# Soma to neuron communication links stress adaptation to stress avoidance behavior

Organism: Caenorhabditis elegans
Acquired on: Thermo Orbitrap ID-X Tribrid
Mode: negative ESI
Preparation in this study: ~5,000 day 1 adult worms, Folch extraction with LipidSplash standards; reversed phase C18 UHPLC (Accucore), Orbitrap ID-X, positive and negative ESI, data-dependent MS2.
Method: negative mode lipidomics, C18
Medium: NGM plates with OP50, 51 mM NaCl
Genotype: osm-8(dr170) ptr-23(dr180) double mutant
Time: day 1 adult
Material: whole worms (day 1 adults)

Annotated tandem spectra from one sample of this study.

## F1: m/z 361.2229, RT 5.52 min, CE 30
strong (>30%): 59.0138 [C2H3O2-]
medium (5-30%): 57.0346 [C3H5O-] 87.0091 [C3H3O3-] 113.0615 [C6H9O2-] 130.9534 233.0362 307.8022
Interpretation: Composition C18H33O7-; not identified further.

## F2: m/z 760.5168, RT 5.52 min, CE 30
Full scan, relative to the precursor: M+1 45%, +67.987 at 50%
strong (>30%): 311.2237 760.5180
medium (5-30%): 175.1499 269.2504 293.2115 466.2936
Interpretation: No confident match or formula.

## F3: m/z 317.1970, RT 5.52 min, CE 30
strong (>30%): 57.0345 [C3H5O-] 59.0138 [C2H3O2-] 87.0088 [C3H3O3-] 99.0453 [C5H7O2-] 113.0609 [C6H9O2-]
medium (5-30%): 51.9726 71.8909 143.0713 [C7H11O3-] 235.9749 257.1411 317.2006 [C16H29O6- precursor]
Interpretation: Composition C16H29O6-; not identified further.

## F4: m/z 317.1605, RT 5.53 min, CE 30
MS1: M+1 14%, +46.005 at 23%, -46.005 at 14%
strong (>30%): 59.0138 [C2H3O2-] 87.0090 [C3H3O3-] 99.0452 [C5H7O2-] 317.1611 [C15H25O7- precursor]
medium (5-30%): 57.0346 [C3H5O-] 184.8069
Interpretation: Composition C15H25O7-; not identified further.

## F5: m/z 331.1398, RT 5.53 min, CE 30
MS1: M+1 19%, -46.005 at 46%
strong (>30%): 59.0139 [C2H3O2-]
medium (5-30%): 84.9372 87.0086 [C3H3O3-] 99.0449 [C5H7O2-] 99.9641 109.9498 143.0716 [C7H11O3-] 220.8245 271.1201
Interpretation: Composition C15H23O8-; not identified further.

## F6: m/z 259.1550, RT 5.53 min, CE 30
strong (>30%): 59.0139 [C2H3O2-] 87.0085 [C3H3O3-] 259.1557 [C13H23O5- precursor]
medium (5-30%): 57.0350 [C3H5O-] 99.0457 [C5H7O2-] 143.0708 [C7H11O3-]
Interpretation: Composition C13H23O5-; not identified further.

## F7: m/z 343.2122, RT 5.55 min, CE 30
strong (>30%): 59.0138 [C2H3O2-]
medium (5-30%): 139.0776 220.7579 283.2649
Interpretation: Composition C18H31O6-; not identified further.

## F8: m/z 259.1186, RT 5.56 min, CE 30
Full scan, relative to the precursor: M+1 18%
strong (>30%): 59.0138 [C2H3O2-] 87.0088 [C3H3O3-] 259.1190 [C12H19O6- precursor]
medium (5-30%): 57.0348 [C3H5O-] 63.0829 99.0452 [C5H7O2-] 111.0820 [C7H11O-]
Interpretation: Composition C12H19O6-; not identified further.

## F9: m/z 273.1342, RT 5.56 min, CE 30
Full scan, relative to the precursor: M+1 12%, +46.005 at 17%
strong (>30%): 59.0139 [C2H3O2-] 87.0090 [C3H3O3-] 213.0766 [C10H13O5- (loss of C3H8O)] 273.1343 [C13H21O6- precursor]
medium (5-30%): 57.0274 57.0348 [C3H5O-] 57.9151 79.8848 169.0869 [C9H13O3-] 270.8739
Interpretation: Composition C13H21O6-; not identified further.

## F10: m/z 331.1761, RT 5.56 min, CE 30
strong (>30%): 59.0138 [C2H3O2-]
medium (5-30%): 76.9400 87.0090 [C3H3O3-] 113.0611 [C6H9O2-] 140.8750 207.0688 271.1197 [C13H19O6- (loss of C3H8O)] 312.1401
Interpretation: Composition C16H27O7-; not identified further.

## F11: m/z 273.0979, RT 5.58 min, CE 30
strong (>30%): 59.0138 [C2H3O2-] 213.0772 [C10H13O5- (loss of C2H4O2)] 273.0975 [C12H17O7- precursor]
medium (5-30%): 57.0341 [C3H5O-] 87.0090 [C3H3O3-] 169.0879 [C9H13O3-] 185.0634 231.0882 [C10H15O6- (loss of C2H2O)]
Interpretation: Composition C12H17O7-; not identified further.

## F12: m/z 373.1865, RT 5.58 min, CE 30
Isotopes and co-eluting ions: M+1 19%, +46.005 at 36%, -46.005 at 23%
strong (>30%): 59.0139 [C2H3O2-]
medium (5-30%): 57.0347 [C3H5O-] 64.9642 84.9427 87.0089 [C3H3O3-] 113.0611 [C6H9O2-] 360.4412
Interpretation: Composition C18H29O8-; not identified further.

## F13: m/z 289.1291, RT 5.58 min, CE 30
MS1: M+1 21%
strong (>30%): 59.0138 [C2H3O2-]
medium (5-30%): 97.0660 [C6H9O-] 204.9755 228.9735 289.1303 [C13H21O7- precursor]
Interpretation: Composition C13H21O7-; not identified further.

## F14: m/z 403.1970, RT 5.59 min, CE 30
strong (>30%): 59.0138 [C2H3O2-] 113.0609 [C6H9O2-] 403.1984 [C19H31O9- precursor]
medium (5-30%): 87.0084 [C3H3O3-] 97.0657 [C6H9O-]
Interpretation: Composition C19H31O9-; not identified further.

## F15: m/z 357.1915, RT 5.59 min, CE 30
strong (>30%): 50.9727 59.0139 [C2H3O2-] 85.0282 87.0091 [C3H3O3-] 87.0450 [C4H7O2-] 97.0661 [C6H9O-] 143.0721 [C7H11O3-] 151.1276 174.8591 357.1898 [C18H29O7- precursor]
Interpretation: Composition C18H29O7-; not identified further.

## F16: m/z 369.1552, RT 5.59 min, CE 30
strong (>30%): 59.0138 [C2H3O2-] 99.0090 [C4H3O3-]
medium (5-30%): 163.0209 238.1505
Interpretation: Composition C18H25O8-; not identified further.

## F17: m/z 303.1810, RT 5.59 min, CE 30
strong (>30%): 59.0137 [C2H3O2-] 87.0091 [C3H3O3-]
medium (5-30%): 125.8955 229.1147
Interpretation: Composition C15H27O6-; not identified further.

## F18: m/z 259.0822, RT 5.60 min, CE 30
strong (>30%): 59.0139 [C2H3O2-] 73.0296 [C3H5O2-] 87.0085 [C3H3O3-]
medium (5-30%): 57.0347 [C3H5O-] 99.0452 [C5H7O2-] 147.8421 218.1434 259.0857
Interpretation: Composition C11H15O7-; not identified further.
